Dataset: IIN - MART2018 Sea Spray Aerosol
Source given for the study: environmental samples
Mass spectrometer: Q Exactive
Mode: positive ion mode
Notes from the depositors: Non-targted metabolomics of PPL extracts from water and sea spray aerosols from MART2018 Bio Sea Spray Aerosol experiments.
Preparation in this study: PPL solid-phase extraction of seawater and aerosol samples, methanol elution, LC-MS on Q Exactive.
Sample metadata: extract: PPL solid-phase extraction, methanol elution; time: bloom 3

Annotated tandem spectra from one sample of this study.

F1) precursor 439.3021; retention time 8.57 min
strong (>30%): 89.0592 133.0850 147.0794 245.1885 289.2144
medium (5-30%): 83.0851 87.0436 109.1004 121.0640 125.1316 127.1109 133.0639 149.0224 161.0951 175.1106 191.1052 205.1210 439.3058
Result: The ion is C25H43O6+.
Peak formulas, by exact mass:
  m/z 83.0851 C6H11+
  m/z 87.0436 C4H7O2+
  m/z 109.1004 C8H13+
  m/z 121.0640 C8H9O+
  m/z 125.1316 C9H17+
  m/z 127.1109 C8H15O+
  m/z 133.0639 C9H9O+
  m/z 147.0794 C10H11O+
  m/z 149.0224 C8H5O3+
  m/z 161.0951 C11H13O+
  m/z 175.1106 C12H15O+
  m/z 191.1052 C12H15O2+
  m/z 205.1210 C13H17O2+
  m/z 245.1885 C17H25O+
  m/z 289.2144 C19H29O2+
  m/z 439.3058 precursor

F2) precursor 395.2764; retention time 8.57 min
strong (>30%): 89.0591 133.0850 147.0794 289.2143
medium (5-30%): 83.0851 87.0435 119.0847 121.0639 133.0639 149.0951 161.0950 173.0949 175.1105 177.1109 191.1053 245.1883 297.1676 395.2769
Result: The ion is C23H39O5+.
Peak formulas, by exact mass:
  m/z 83.0851 C6H11+
  m/z 87.0435 C4H7O2+
  m/z 119.0847 C9H11+
  m/z 121.0639 C8H9O+
  m/z 133.0639 C9H9O+
  m/z 147.0794 C10H11O+
  m/z 149.0951 C10H13O+
  m/z 161.0950 C11H13O+
  m/z 173.0949 C12H13O+
  m/z 175.1105 C12H15O+
  m/z 191.1053 C12H15O2+
  m/z 245.1883 C17H25O+
  m/z 289.2143 C19H29O2+
  m/z 297.1676 C16H25O5+
  m/z 395.2769 precursor

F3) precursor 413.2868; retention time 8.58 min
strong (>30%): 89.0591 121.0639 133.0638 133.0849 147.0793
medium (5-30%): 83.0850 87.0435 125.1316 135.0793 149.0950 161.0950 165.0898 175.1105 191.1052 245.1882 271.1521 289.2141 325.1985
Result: C23H41O6+; most likely C23H40O6 as [M+H]+. No structure assigned.
Peak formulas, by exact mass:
  m/z 83.0850 C6H11+
  m/z 87.0435 C4H7O2+
  m/z 121.0639 C8H9O+
  m/z 125.1316 C9H17+
  m/z 133.0638 C9H9O+
  m/z 135.0793 C9H11O+
  m/z 147.0793 C10H11O+
  m/z 149.0950 C10H13O+
  m/z 161.0950 C11H13O+
  m/z 165.0898 C10H13O2+
  m/z 175.1105 C12H15O+
  m/z 191.1052 C12H15O2+
  m/z 271.1521 C14H23O5+
  m/z 325.1985 C18H29O5+
